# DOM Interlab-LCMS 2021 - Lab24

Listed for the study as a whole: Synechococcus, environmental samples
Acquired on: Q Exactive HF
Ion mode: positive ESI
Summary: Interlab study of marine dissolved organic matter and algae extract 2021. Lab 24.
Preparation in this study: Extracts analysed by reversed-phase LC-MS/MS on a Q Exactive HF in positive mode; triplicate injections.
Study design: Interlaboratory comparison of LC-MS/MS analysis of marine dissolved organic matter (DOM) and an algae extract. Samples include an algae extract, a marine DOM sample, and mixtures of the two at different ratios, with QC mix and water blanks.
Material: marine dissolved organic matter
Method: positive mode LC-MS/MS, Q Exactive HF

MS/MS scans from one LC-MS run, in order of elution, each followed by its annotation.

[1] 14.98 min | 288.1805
239.128, 1000 = C13H19O4+ (CH7NO lost) / 221.117, 631 = C13H17O3+ (CH9NO2 lost) / 203.107, 306 = C13H15O2+ (CH11NO3 lost) / 238.116, 226 / 271.154, 108 = C14H23O5+ (NH3 lost) / 179.107, 104 = C11H15O2+ (C3H11NO3 lost) / 193.122, 96 = C12H17O2+ (C2H9NO3 lost) / 175.112, 90 = C12H15O+ (C2H11NO4 lost) / 253.144, 79 = C14H21O4+ (H2O + NH3 lost) / 178.094, 78 / 196.105, 69 / 164.079, 62 / 161.096, 60 = C11H13O+ (C3H13NO4 lost) / 193.086, 49 = C11H13O3+ (C3H13NO2 lost)
Annotation: Ion C14H26NO5+, likely [M+NH4]+ of C14H22O5; structure open.

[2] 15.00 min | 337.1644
337.163, 1000 = C18H25O6+ precursor / 319.154, 933 = C18H23O5+ (H2O lost) / 291.159, 559 = C17H23O4+ (CH2O2 lost) / 259.133, 547 = C16H19O3+ (C2H6O3 lost) / 273.149, 525 = C17H21O3+ (CH2O2 + H2O lost) / 231.138, 476 = C15H19O2+ (C3H6O4 lost) / 301.144, 459 = C18H21O4+ (2 H2O lost) / 217.123, 426 = C14H17O2+ (C4H8O4 lost) / 277.106, 414 / 305.138, 388 = C17H21O5+ (CH4O lost) / 277.143, 378 = C16H21O4+ (C2H4O2 lost) / 231.102, 377 = C14H15O3+ (C4H10O3 lost) / 245.154, 377 = C16H21O2+ (C2H4O4 lost) / 291.123, 371 = C16H19O5+ (C2H6O lost)
Annotation: Ion C18H25O6+, likely [M+H]+ of C18H24O6; structure open.

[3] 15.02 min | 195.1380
137.096, 1000 = C9H13O+ (C3H6O lost) / 195.138, 790 = C12H19O2+ precursor / 121.101, 741 = C9H13+ (C3H6O2 lost) / 177.128, 442 = C12H17O+ (H2O lost) / 149.133, 284 = C11H17+ (CH2O2 lost) / 135.117, 200 = C10H15+ (C2H4O2 lost) / 107.086, 183 = C8H11+ (C4H8O2 lost) / 119.086, 174 = C9H11+ (C3H8O2 lost) / 135.081, 172 = C9H11O+ (C3H8O lost) / 111.081, 131 = C7H11O+ (C5H8O lost) / 163.039, 107 / 159.117, 105 = C12H15+ (2 H2O lost) / 93.070, 101 = C7H9+ (C5H10O2 lost) / 121.065, 84 = C8H9O+ (C4H10O lost)
Annotation: The ion is C12H19O2+.

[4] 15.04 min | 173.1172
95.086, 1000 = C7H11+ (C2H6O3 lost) / 113.096, 138 = C7H13O+ (C2H4O2 lost) / 141.091, 135 = C8H13O2+ (CH4O lost) / 123.081, 114 = C8H11O+ (CH6O2 lost) / 99.080, 86 = C6H11O+ (C3H6O2 lost) / 109.101, 75 = C8H13+ (CH2O2 + H2O lost) / 67.054, 56 = C5H7+ (C4H10O3 lost) / 159.102, 56 = C8H15O3+ (CH2 lost) / 145.101, 51 / 113.060, 49 = C6H9O2+ (C3H8O lost) / 71.049, 49 = C4H7O+ (C5H10O2 lost) / 85.065, 40 = C5H9O+ (C4H8O2 lost) / 127.075, 36
Annotation: The ion is C9H17O3+.

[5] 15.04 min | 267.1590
249.149, 1000 = C15H21O3+ (H2O lost) / 267.159, 488 = C15H23O4+ precursor / 207.102, 361 = C12H15O3+ (C3H8O lost) / 235.097, 268 / 189.128, 259 = C13H17O+ (C2H6O3 lost) / 189.091, 233 = C12H13O2+ (C3H10O2 lost) / 231.138, 222 = C15H19O2+ (2 H2O lost) / 175.075, 203 / 133.101, 200 = C10H13+ (C5H10O4 lost) / 161.096, 196 = C11H13O+ (C4H10O3 lost) / 207.138, 183 = C13H19O2+ (C2H4O2 lost) / 139.076, 181 = C8H11O2+ (C7H12O2 lost) / 217.122, 181 = C14H17O2+ (CH6O2 lost) / 147.081, 180 = C10H11O+ (C5H12O3 lost)
Annotation: The ion is C15H23O4+.

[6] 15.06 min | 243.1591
225.149, 1000 = C13H21O3+ (H2O lost) / 123.080, 986 = C8H11O+ (C5H12O3 lost) / 165.091, 791 = C10H13O2+ (C3H10O2 lost) / 197.117, 745 = C11H17O3+ (C2H6O lost) / 197.154, 622 = C12H21O2+ (CH2O2 lost) / 211.097, 621 / 169.086, 594 = C9H13O3+ (C4H10O lost) / 183.102, 570 = C10H15O3+ (C3H8O lost) / 151.075, 511 / 193.086, 483 / 95.086, 384 = C7H11+ (C6H12O4 lost) / 119.086, 335 = C9H11+ (C4H12O4 lost) / 109.065, 314 = C7H9O+ (C6H14O3 lost) / 179.070, 304
Annotation: Ion C13H23O4+, likely [M+H]+ of C13H22O4; structure open.

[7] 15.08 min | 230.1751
195.138, 1000 = C12H19O2+ (H2O + NH3 lost) / 177.128, 256 = C12H17O+ (2 H2O + NH3 lost) / 137.096, 179 = C9H13O+ (C3H11NO2 lost) / 213.149, 145 = C12H21O3+ (NH3 lost) / 149.133, 136 = C11H17+ (CH7NO3 lost) / 121.101, 123 = C9H13+ (C3H11NO3 lost) / 114.091, 118 / 180.110, 90 / 156.138, 74 = C9H18NO+ (C3H6O2 lost) / 213.112, 61 / 174.092, 53 / 212.164, 52 = C12H22NO2+ (H2O lost) / 152.115, 51 / 109.101, 47 = C8H13+ (C4H11NO3 lost)
Annotation: The ion is C12H24NO3+.

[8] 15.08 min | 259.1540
227.128, 1000 = C12H19O4+ (CH4O lost) / 163.112, 991 = C11H15O+ (C2H8O4 lost) / 209.117, 985 = C12H17O3+ (CH6O2 lost) / 191.107, 568 = C12H15O2+ (CH8O3 lost) / 195.138, 512 = C12H19O2+ (CH2O2 + H2O lost) / 167.107, 461 = C10H15O2+ (C3H8O3 lost) / 181.122, 320 = C11H17O2+ (C2H6O3 lost) / 145.101, 292 = C11H13+ (C2H10O5 lost) / 121.101, 256 = C9H13+ (C4H10O5 lost) / 227.092, 245 / 199.112, 201 / 167.070, 198 / 121.028, 195 = C7H5O2+ (C6H18O3 lost) / 139.112, 187 = C9H15O+ (C4H8O4 lost)
Annotation: Ion C13H23O5+, likely [M+H]+ of C13H22O5; structure open.

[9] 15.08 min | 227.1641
209.154, 1000 = C13H21O2+ (H2O lost) / 181.122, 710 = C11H17O2+ (C2H6O lost) / 149.096, 598 = C10H13O+ (C3H10O2 lost) / 169.086, 570 = C9H13O3+ (C4H10 lost) / 121.101, 501 = C9H13+ (C4H10O3 lost) / 167.107, 442 = C10H15O2+ (C3H8O lost) / 123.080, 387 = C8H11O+ (C5H12O2 lost) / 107.086, 360 = C8H11+ (C5H12O3 lost) / 109.065, 308 = C7H9O+ (C6H14O2 lost) / 195.102, 269 / 139.112, 263 = C9H15O+ (C4H8O2 lost) / 177.091, 261 / 133.101, 258 = C10H13+ (C3H10O3 lost) / 209.117, 256
Annotation: The ion is C13H23O3+.

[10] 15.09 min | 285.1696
235.133, 1000 = C14H19O3+ (CH6O2 lost) / 193.122, 726 = C12H17O2+ (C3H8O3 lost) / 249.149, 521 = C15H21O3+ (2 H2O lost) / 253.107, 491 / 207.102, 436 = C12H15O3+ (C3H10O2 lost) / 193.086, 397 / 225.112, 378 = C12H17O4+ (C3H8O lost) / 235.097, 373 / 175.112, 368 = C12H15O+ (C3H10O4 lost) / 165.091, 347 = C10H13O2+ (C5H12O3 lost) / 267.159, 288 = C15H23O4+ (H2O lost) / 111.044, 274 = C6H7O2+ (C9H18O3 lost) / 267.123, 261 / 179.107, 254 = C11H15O2+ (C4H10O3 lost)
Annotation: Ion C15H25O5+, likely [M+H]+ of C15H24O5; structure open.

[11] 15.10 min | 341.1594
263.128, 1000 = C15H19O4+ (C2H6O3 lost) / 203.107, 700 = C13H15O2+ (C4H10O5 lost) / 291.123, 696 = C16H19O5+ (CH6O2 lost) / 309.134, 665 = C16H21O6+ (CH4O lost) / 323.147, 648 / 249.112, 647 = C14H17O4+ (C3H8O3 lost) / 189.091, 635 = C12H13O2+ (C5H12O5 lost) / 217.123, 599 = C14H17O2+ (C3H8O5 lost) / 245.117, 597 = C15H17O3+ (C2H8O4 lost) / 231.102, 561 = C14H15O3+ (C3H10O4 lost) / 295.154, 529 = C16H23O5+ (CH2O2 lost) / 281.139, 525 = C15H21O5+ (C2H4O2 lost) / 277.143, 519 = C16H21O4+ (CH2O2 + H2O lost) / 221.117, 498 = C13H17O3+ (C4H8O4 lost)
Annotation: Ion C17H25O7+, likely [M+H]+ of C17H24O7; structure open.

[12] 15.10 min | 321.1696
321.169, 1000 = C18H25O5+ precursor / 303.159, 547 = C18H23O4+ (H2O lost) / 275.164, 310 = C17H23O3+ (CH2O2 lost) / 275.128, 300 = C16H19O4+ (C2H6O lost) / 215.107, 291 = C14H15O2+ (C4H10O3 lost) / 257.154, 282 = C17H21O2+ (CH2O2 + H2O lost) / 303.123, 270 / 261.149, 247 = C16H21O3+ (C2H4O2 lost) / 261.113, 230 = C15H17O4+ (C3H8O lost) / 243.138, 216 = C16H19O2+ (C2H6O3 lost) / 229.123, 214 = C15H17O2+ (C3H8O3 lost) / 285.149, 205 = C18H21O3+ (2 H2O lost) / 201.091, 201 = C13H13O2+ (C5H12O3 lost) / 243.102, 198 = C15H15O3+ (C3H10O2 lost)
Annotation: The ion is C18H25O5+.

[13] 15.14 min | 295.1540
295.154, 1000 = C16H23O5+ precursor / 277.144, 962 = C16H21O4+ (H2O lost) / 231.138, 742 = C15H19O2+ (CH2O2 + H2O lost) / 217.123, 593 = C14H17O2+ (C2H6O3 lost) / 259.133, 507 = C16H19O3+ (2 H2O lost) / 249.149, 476 = C15H21O3+ (CH2O2 lost) / 263.128, 444 = C15H19O4+ (CH4O lost) / 191.107, 431 = C12H15O2+ (C4H8O3 lost) / 235.097, 416 = C13H15O4+ (C3H8O lost) / 121.101, 410 = C9H13+ (C7H10O5 lost) / 235.133, 390 = C14H19O3+ (C2H4O2 lost) / 175.112, 384 = C12H15O+ (C4H8O4 lost) / 189.128, 371 = C13H17O+ (C3H6O4 lost) / 203.107, 371 = C13H15O2+ (C3H8O3 lost)
Annotation: The ion is C16H23O5+.

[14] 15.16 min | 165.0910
119.086, 1000 = C9H11+ (CH2O2 lost) / 137.096, 744 = C9H13O+ (CO lost) / 165.091, 401 = C10H13O2+ precursor / 147.081, 261 = C10H11O+ (H2O lost) / 91.054, 203 = C7H7+ (C3H6O2 lost) / 109.101, 71 = C8H13+ (C2O2 lost) / 93.070, 53 = C7H9+ (C3H4O2 lost) / 105.070, 48 = C8H9+ (C2H4O2 lost) / 123.080, 45 = C8H11O+ (C2H2O lost) / 95.086, 40 = C7H11+ (C3H2O2 lost) / 67.054, 32 / 129.070, 30
Annotation: The ion is C10H13O2+.

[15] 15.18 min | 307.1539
307.153, 1000 = C17H23O5+ precursor / 289.143, 522 = C17H21O4+ (H2O lost) / 261.149, 498 = C16H21O3+ (CH2O2 lost) / 187.112, 349 = C13H15O+ (C4H8O4 lost) / 229.123, 344 = C15H17O2+ (C2H6O3 lost) / 247.133, 331 = C15H19O3+ (C2H4O2 lost) / 247.097, 330 = C14H15O4+ (C3H8O lost) / 275.126, 290 / 243.138, 283 = C16H19O2+ (CH2O2 + H2O lost) / 201.091, 270 = C13H13O2+ (C4H10O3 lost) / 201.127, 260 = C14H17O+ (C3H6O4 lost) / 159.080, 248 = C11H11O+ (C6H12O4 lost) / 229.086, 224 = C14H13O3+ (C3H10O2 lost) / 173.096, 222 = C12H13O+ (C5H10O4 lost)
Annotation: The ion is C17H23O5+.

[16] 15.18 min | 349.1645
349.164, 1000 = C19H25O6+ precursor / 331.154, 664 = C19H23O5+ (H2O lost) / 303.159, 514 = C18H23O4+ (CH2O2 lost) / 285.149, 400 = C18H21O3+ (CH2O2 + H2O lost) / 289.143, 368 = C17H21O4+ (C2H4O2 lost) / 317.137, 347 / 271.133, 346 = C17H19O3+ (C2H6O3 lost) / 243.138, 287 = C16H19O2+ (C3H6O4 lost) / 257.154, 287 = C17H21O2+ (C2H4O4 lost) / 229.123, 268 = C15H17O2+ (C4H8O4 lost) / 313.143, 266 = C19H21O4+ (2 H2O lost) / 331.190, 264 / 215.107, 234 = C14H15O2+ (C5H10O4 lost) / 243.102, 222 = C15H15O3+ (C4H10O3 lost)
Annotation: The ion is C19H25O6+.

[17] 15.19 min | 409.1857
391.175, 1000 = C21H27O7+ (H2O lost) / 331.154, 896 = C19H23O5+ (C2H6O3 lost) / 359.149, 871 = C20H23O6+ (CH6O2 lost) / 409.186, 792 = C21H29O8+ precursor / 313.143, 704 = C19H21O4+ (C2H8O4 lost) / 373.165, 610 = C21H25O6+ (2 H2O lost) / 345.170, 590 = C20H25O5+ (CH2O2 + H2O lost) / 271.133, 567 = C17H19O3+ (C4H10O5 lost) / 331.118, 560 = C18H19O6+ (C3H10O2 lost) / 317.138, 560 = C18H21O5+ (C3H8O3 lost) / 363.143, 543 / 363.181, 532 = C20H27O6+ (CH2O2 lost) / 391.140, 531 / 285.149, 526 = C18H21O3+ (C3H8O5 lost)
Annotation: Ion C21H29O8+, likely [M+H]+ of C21H28O8; structure open.

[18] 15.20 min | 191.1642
59.049, 1000 = C3H7O+ (C7H16O2 lost) / 145.101, 117 / 57.070, 114 = C4H9+ (C6H14O3 lost) / 173.096, 111 / 131.086, 90 / 149.096, 84 / 142.095, 77 / 145.065, 75 / 117.070, 74 / 163.075, 73 / 135.081, 56 / 163.112, 52 / 117.091, 49 = C6H13O2+ (C4H10O lost) / 127.021, 46
Annotation: Ion C10H23O3+, likely [M+H]+ of C10H22O3; structure open.

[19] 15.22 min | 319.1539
301.143, 1000 = C18H21O4+ (H2O lost) / 319.154, 755 = C18H23O5+ precursor / 255.138, 523 = C17H19O2+ (CH2O2 + H2O lost) / 241.122, 383 = C16H17O2+ (C2H6O3 lost) / 259.133, 312 = C16H19O3+ (C2H4O2 lost) / 273.149, 246 = C17H21O3+ (CH2O2 lost) / 213.127, 236 = C15H17O+ (C3H6O4 lost) / 259.097, 191 = C15H15O4+ (C3H8O lost) / 199.112, 188 = C14H15O+ (C4H8O4 lost) / 283.133, 177 = C18H19O3+ (2 H2O lost) / 227.143, 115 = C16H19O+ (C2H4O4 lost) / 239.143, 92 = C17H19O+ (CH4O4 lost) / 231.138, 91 = C15H19O2+ (C3H4O3 lost) / 257.154, 90 = C17H21O2+ (CH2O3 lost)
Annotation: The ion is C18H23O5+.

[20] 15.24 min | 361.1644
361.164, 1000 = C20H25O6+ precursor / 343.154, 522 = C20H23O5+ (H2O lost) / 315.159, 467 = C19H23O4+ (CH2O2 lost) / 301.144, 322 = C18H21O4+ (C2H4O2 lost) / 297.149, 301 = C19H21O3+ (CH2O2 + H2O lost) / 283.133, 285 = C18H19O3+ (C2H6O3 lost) / 255.138, 255 = C17H19O2+ (C3H6O4 lost) / 269.154, 234 = C18H21O2+ (C2H4O4 lost) / 329.136, 192 / 343.190, 189 / 269.117, 188 = C17H17O3+ (C3H8O3 lost) / 315.124, 179 / 241.122, 174 = C16H17O2+ (C4H8O4 lost) / 227.107, 172 = C15H15O2+ (C5H10O4 lost)
Annotation: The ion is C20H25O6+.

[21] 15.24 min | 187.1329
123.117, 1000 = C9H15+ (CH2O2 + H2O lost) / 81.070, 440 = C6H9+ (C4H10O3 lost) / 67.054, 267 = C5H7+ (C5H12O3 lost) / 127.075, 151 = C7H11O2+ (C3H8O lost) / 151.112, 114 = C10H15O+ (2 H2O lost) / 109.101, 111 = C8H13+ (C2H6O3 lost) / 141.127, 103 = C9H17O+ (CH2O2 lost) / 169.122, 98 = C10H17O2+ (H2O lost) / 173.081, 88 / 95.049, 82 = C6H7O+ (C4H12O2 lost) / 133.101, 79 = C10H13+ (3 H2O lost) / 85.065, 52 = C5H9O+ (C5H10O2 lost) / 57.070, 49 = C4H9+ (C6H10O3 lost) / 109.065, 48 = C7H9O+ (C3H10O2 lost)
Annotation: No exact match. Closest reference: 3-hydroxy-8-undecenoic acid, CCC=CCCCCC(O)CC(=O)O ([M+H]+ 201.1485), shifted by -14.0157 (-CH2). Likely C10H18O3, observed as [M+H]+. The formula is firmer than the structure.

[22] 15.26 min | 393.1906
375.180, 1000 = C21H27O6+ (H2O lost) / 393.190, 810 = C21H29O7+ precursor / 315.159, 767 = C19H23O4+ (C2H6O3 lost) / 315.123, 650 = C18H19O5+ (C3H10O2 lost) / 297.149, 608 = C19H21O3+ (C2H8O4 lost) / 269.117, 578 / 329.174, 567 = C20H25O4+ (CH2O2 + H2O lost) / 333.132, 561 / 375.143, 559 / 347.185, 556 = C20H27O5+ (CH2O2 lost) / 347.148, 540 = C19H23O6+ (C2H6O lost) / 287.128, 496 = C17H19O4+ (C4H10O3 lost) / 241.122, 487 = C16H17O2+ (C5H12O5 lost) / 301.143, 485 = C18H21O4+ (C3H8O3 lost)
Annotation: Ion C21H29O7+, likely [M+H]+ of C21H28O7; structure open.

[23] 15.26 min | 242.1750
181.122, 1000 = C11H17O2+ (C2H7NO lost) / 242.175, 281 = C13H24NO3+ precursor / 111.044, 248 = C6H7O2+ (C7H17NO lost) / 163.112, 144 = C11H15O+ (C2H9NO2 lost) / 206.154, 106 = C13H20NO+ (2 H2O lost) / 135.117, 105 = C10H15+ (C3H9NO3 lost) / 62.060, 99 = C2H8NO+ (C11H16O2 lost) / 224.165, 84 = C13H22NO2+ (H2O lost) / 145.101, 69 = C11H13+ (C2H11NO3 lost) / 125.060, 55 = C7H9O2+ (C6H15NO lost) / 153.127, 41 = C10H17O+ (C3H7NO2 lost) / 107.086, 36 / 164.107, 34 / 95.086, 34
Annotation: The ion is C13H24NO3+.

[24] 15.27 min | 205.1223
87.044, 1000 = C4H7O2+ (C9H10 lost) / 205.122, 580 = C13H17O2+ precursor / 145.101, 155 = C11H13+ (C2H4O2 lost) / 149.023, 146 / 145.065, 127 = C10H9O+ (C3H8O lost) / 159.117, 119 = C12H15+ (CH2O2 lost) / 177.091, 96 = C11H13O2+ (C2H4 lost) / 163.112, 87 = C11H15O+ (C2H2O lost) / 187.112, 85 = C13H15O+ (H2O lost) / 187.076, 83 / 117.070, 76 = C9H9+ (C4H8O2 lost) / 177.128, 70 = C12H17O+ (CO lost) / 163.075, 42 = C10H11O2+ (C3H6 lost) / 131.086, 41 = C10H11+ (C3H6O2 lost)
Annotation: The ion is C13H17O2+.

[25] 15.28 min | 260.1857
225.149, 1000 = C13H21O3+ (H2O + NH3 lost) / 197.154, 424 = C12H21O2+ (CH5NO2 lost) / 193.122, 418 = C12H17O2+ (CH9NO2 lost) / 161.081, 311 = C7H13O4+ (C6H13N lost) / 109.065, 302 = C7H9O+ (C6H17NO3 lost) / 183.102, 286 = C10H15O3+ (C3H11NO lost) / 151.112, 286 = C10H15O+ (C3H11NO3 lost) / 211.097, 256 / 243.123, 209 / 147.065, 207 = C6H11O4+ (C7H15N lost) / 147.117, 204 = C11H15+ (C2H11NO4 lost) / 165.091, 198 = C10H13O2+ (C3H13NO2 lost) / 151.075, 193 / 218.142, 181
Annotation: Ion C13H26NO4+, likely [M+NH4]+ of C13H22O4; structure open.

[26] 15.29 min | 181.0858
153.091, 1000 = C9H13O2+ (CO lost) / 135.080, 762 = C9H11O+ (CH2O2 lost) / 181.086, 707 = C10H13O3+ precursor / 139.075, 321 = C8H11O2+ (C2H2O lost) / 93.070, 236 = C7H9+ (C3H4O3 lost) / 111.080, 150 = C7H11O+ (C3H2O2 lost) / 107.086, 146 = C8H11+ (C2H2O3 lost) / 163.075, 106 = C10H11O2+ (H2O lost) / 117.070, 102 = C9H9+ (CH2O2 + H2O lost) / 109.101, 93 = C8H13+ (C2O3 lost) / 121.101, 85 / 67.054, 78 = C5H7+ (C5H6O3 lost) / 79.054, 69 = C6H7+ (C4H6O3 lost) / 111.044, 58 = C6H7O2+ (C4H6O lost)
Annotation: The ion is C10H13O3+.

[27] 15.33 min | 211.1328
179.107, 1000 = C11H15O2+ (CH4O lost) / 151.112, 782 = C10H15O+ (C2H4O2 lost) / 211.133, 615 = C12H19O3+ precursor / 133.101, 584 = C10H13+ (C2H6O3 lost) / 193.122, 388 = C12H17O2+ (H2O lost) / 151.075, 353 = C9H11O2+ (C3H8O lost) / 123.080, 320 = C8H11O+ (C4H8O2 lost) / 137.096, 256 = C9H13O+ (C3H6O2 lost) / 161.096, 248 = C11H13O+ (CH6O2 lost) / 165.128, 193 = C11H17O+ (CH2O2 lost) / 147.117, 182 = C11H15+ (CH2O2 + H2O lost) / 107.086, 166 = C8H11+ (C4H8O3 lost) / 109.065, 147 = C7H9O+ (C5H10O2 lost) / 105.034, 145
Annotation: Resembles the [M+H]+ spectrum of Methyl jasmonate (CCC=CCC1C(=O)CCC1CC(=O)OC, m/z 225.1485); the precursor differs by -CH2. Formula C12H18O3, [M+H]+. Most simply one CH2 fewer (demethylated form or lower homolog), position undetermined. The formula is firmer than the structure.

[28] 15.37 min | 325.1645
307.154, 1000 = C17H23O5+ (H2O lost) / 167.070, 946 = C9H11O3+ (C8H14O3 lost) / 247.133, 858 = C15H19O3+ (C2H6O3 lost) / 163.075, 779 = C10H11O2+ (C7H14O4 lost) / 293.138, 704 = C16H21O5+ (CH4O lost) / 325.164, 669 = C17H25O6+ precursor / 233.117, 603 = C14H17O3+ (C3H8O3 lost) / 265.107, 589 = C14H17O5+ (C3H8O lost) / 219.102, 553 = C13H15O3+ (C4H10O3 lost) / 261.113, 552 = C15H17O4+ (C2H8O2 lost) / 261.149, 542 = C16H21O3+ (CH2O2 + H2O lost) / 275.128, 541 = C16H19O4+ (CH6O2 lost) / 177.091, 540 = C11H13O2+ (C6H12O4 lost) / 205.086, 536 = C12H13O3+ (C5H12O3 lost)
Annotation: The ion is C17H25O6+.

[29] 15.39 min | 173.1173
113.096, 1000 = C7H13O+ (C2H4O2 lost) / 141.091, 924 = C8H13O2+ (CH4O lost) / 95.086, 810 = C7H11+ (C2H6O3 lost) / 99.080, 183 = C6H11O+ (C3H6O2 lost) / 57.034, 160 = C3H5O+ (C6H12O2 lost) / 109.101, 128 = C8H13+ (CH2O2 + H2O lost) / 59.049, 122 = C3H7O+ (C6H10O2 lost) / 71.049, 116 = C4H7O+ (C5H10O2 lost) / 123.080, 109 = C8H11O+ (CH6O2 lost) / 113.060, 96 = C6H9O2+ (C3H8O lost) / 81.070, 95 = C6H9+ (C3H8O3 lost) / 145.101, 77 / 67.054, 73 = C5H7+ (C4H10O3 lost) / 155.107, 61 = C9H15O2+ (H2O lost)
Annotation: Ion C9H17O3+, likely [M+H]+ of C9H16O3; structure open.

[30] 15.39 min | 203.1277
125.096, 1000 = C8H13O+ (C2H6O3 lost) / 97.101, 607 = C7H13+ (C3H6O4 lost) / 203.128, 515 = C10H19O4+ precursor / 107.086, 196 = C8H11+ (C2H8O4 lost) / 135.081, 191 = C9H11O+ (CH8O3 lost) / 153.091, 181 = C9H13O2+ (CH6O2 lost) / 83.086, 163 = C6H11+ (C4H8O4 lost) / 55.055, 100 = C4H7+ (C6H12O4 lost) / 157.122, 96 = C9H17O2+ (CH2O2 lost) / 189.112, 50 = C9H17O4+ (CH2 lost) / 93.070, 44 = C7H9+ (C3H10O4 lost) / 67.054, 42 = C5H7+ (C5H12O4 lost) / 171.102, 42 = C9H15O3+ (CH4O lost) / 81.070, 36
Annotation: The ion is C10H19O4+.
